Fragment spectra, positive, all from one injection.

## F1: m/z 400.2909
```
[75.0444,22.61] = C3H7O2+;
[89.0598,3.68];
[97.0649,6.52] = C6H9O+;
[99.0805,9.48] = C6H11O+;
[101.0962,5.08] = C6H13O+;
[113.0598,6.57] = C6H9O2+;
[115.0755,31.69] = C6H11O2+;
[117.0911,100.00] = C6H13O2+;
[133.0860,35.55] = C6H13O3+;
[173.1174,11.65] = C9H17O3+;
[175.1330,27.39] = C9H19O3+;
[191.1278,12.41] = C9H19O4+;
[233.1749,7.75];
[249.1700,12.13];
[267.1804,3.24];
[307.2119,5.31] = C15H31O6+ (C3H11NO2 lost);
[383.2642,31.81] = C18H39O8+ (NH3 lost)
```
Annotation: Ion C18H42NO8+, likely [M+NH4]+ of C18H38O8; structure open. Estimated probability 0.98. Retention time: 5.4 min.
Chance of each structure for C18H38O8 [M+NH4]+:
  CC(CO)OCC(C)OCC(C)OCC(C)OCC(C)OCC(O)CO (in silico) (7%)
  CC(O)COC(C)COC(C)COC(C)COC(C)COCC(O)CO (in silico) (4%)
  something else (89%)

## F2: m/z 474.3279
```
[75.0443,25.39] = C3H7O2+;
[81.0701,4.38] = C6H9+;
[83.0493,17.20] = C5H7O+;
[85.0649,4.54] = C5H9O+;
[87.0442,17.66] = C4H7O2+;
[89.0598,100.00] = C4H9O2+;
[97.0648,8.18] = C6H9O+;
[99.0805,6.78] = C6H11O+;
[101.0598,10.46] = C5H9O2+;
[103.0754,20.64] = C5H11O2+;
[113.0597,9.56] = C6H9O2+;
[115.0754,25.00] = C6H11O2+;
[117.0546,6.56] = C5H9O3+;
[117.0910,41.02] = C6H13O2+;
[127.0754,8.62] = C7H11O2+;
[129.0546,12.83] = C6H9O3+;
[129.0910,4.73] = C7H13O2+;
[131.0703,14.06] = C6H11O3+;
[133.0860,78.66] = C6H13O3+;
[141.0911,5.95] = C8H13O2+;
[147.0475,7.10];
[147.1016,21.74] = C7H15O3+;
[149.0601,10.90] = C9H9O2+;
[149.0807,11.33] = C6H13O4+;
[173.1174,8.97] = C9H17O3+;
[175.1329,8.60] = C9H19O3+;
[177.1127,14.84] = C8H17O4+;
[189.1122,6.84] = C9H17O4+;
[191.1278,14.50] = C9H19O4+;
[192.1018,30.32] = C11H14NO2+;
[207.1228,10.82] = C9H19O5+;
[265.1648,5.69];
[323.2064,6.45];
[341.2176,6.77] = C15H33O8+ (C6H15NO2 lost);
[399.2589,6.17] = C18H39O9+ (C3H9NO lost);
[457.3018,30.15] = C21H45O10+ (NH3 lost)
```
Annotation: Composition C21H48NO10+; not identified further. Estimated probability 1.00. Retention time: 5.0 min.

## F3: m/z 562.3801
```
[87.0442,13.61] = C4H7O2+;
[89.0598,100.00] = C4H9O2+;
[101.0598,6.52] = C5H9O2+;
[103.0754,10.85] = C5H11O2+;
[131.0703,3.98];
[133.0860,64.31] = C6H13O3+;
[147.1016,14.22] = C7H15O3+;
[177.1122,15.81] = C8H17O4+;
[191.1278,7.21] = C9H19O4+
```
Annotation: Ion C25H56NO12+, likely [M+NH4]+ of C25H52O12; structure open. Likely class: Organooxygen compounds. Estimated probability 0.98. Retention time: 5.4 min.
Chance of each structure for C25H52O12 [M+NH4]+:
  CC(C)OCCOCCOCCOCCOCCOCCOCCOCCOCCOCCOCCO (6%)
  CCOCCOCCOCCOCCOCCOCCOCCOCCOCCOCCOCCOC (5%)
  CC(COCCOCCOCCOCCOCCO)OCC(C)OCC(C)OCCOCCOCCO (in silico) (4%)
  something else (85%)

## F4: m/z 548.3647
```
[75.0443,16.76] = C3H7O2+;
[83.0493,8.40] = C5H7O+;
[87.0442,14.62] = C4H7O2+;
[89.0598,100.00] = C4H9O2+;
[97.0649,4.67] = C6H9O+;
[101.0598,5.80] = C5H9O2+;
[103.0754,6.50] = C5H11O2+;
[113.0597,6.17] = C6H9O2+;
[115.0754,14.44] = C6H11O2+;
[117.0911,15.53] = C6H13O2+;
[127.0754,3.99];
[129.0546,5.95] = C6H9O3+;
[131.0703,9.18] = C6H11O3+;
[133.0859,81.25] = C6H13O3+;
[135.0805,4.65] = C9H11O+;
[147.1016,8.42] = C7H15O3+;
[149.0809,5.15] = C6H13O4+;
[173.1173,5.69] = C9H17O3+;
[175.1330,3.16];
[177.1122,16.36] = C8H17O4+;
[178.1227,17.16] = C11H16NO+;
[189.1122,3.50];
[191.1278,10.52] = C9H19O4+;
[194.1176,15.08] = C11H16NO2+;
[207.1229,4.25] = C9H19O5+;
[265.1649,3.24];
[283.1753,3.05];
[323.2065,3.34];
[530.2778,3.89];
[531.3375,12.39] = C24H51O12+ (NH3 lost)
```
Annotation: Ion C24H54NO12+, likely [M+NH4]+ of C24H50O12; structure open. Estimated probability 0.99. Retention time: 5.0 min.

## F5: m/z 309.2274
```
[99.0805,6.76] = C6H11O+;
[101.0962,5.19] = C6H13O+;
[115.0755,10.49] = C6H11O2+ (C9H22O4 lost);
[117.0911,100.00] = C6H13O2+ (C9H20O4 lost);
[175.1330,26.25] = C9H19O3+ (C6H14O3 lost);
[233.1750,3.46];
[251.1855,5.97] = C12H27O5+ (C3H6O lost);
[309.2254,8.76] = C15H33O6+ precursor
```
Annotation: Ion C15H33O6+, likely [M+H]+ of C15H32O6; structure open. Likely class: Organooxygen compounds. Estimated probability 0.97. Retention time: 5.3 min.
Chance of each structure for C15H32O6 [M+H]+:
  PPG (5), CC(O)COC(C)COC(C)COC(C)COC(C)CO (20%)
  OCCCOCCCOCCCOCCCOCCCO (10%)
  CC(O)COCC(C)OC(C)COCC(C)OC(C)CO (8%)
  CC(O)COC(C)COCC(C)OCC(C)OCC(C)O (5%)
  CC(O)COCC(C)OCC(C)OCC(C)OCC(C)O (in silico) (3%)
  something else (54%)

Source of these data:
Source given for the study: environmental samples
Instrument: Q Exactive
Preparation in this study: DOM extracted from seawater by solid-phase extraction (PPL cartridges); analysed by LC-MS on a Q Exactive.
Setting: coral reef
Method: Q Exactive LC-MS
Material: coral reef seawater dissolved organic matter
Extract: solid-phase extraction (PPL)
Dataset: DOM - Curacao Coral Reef
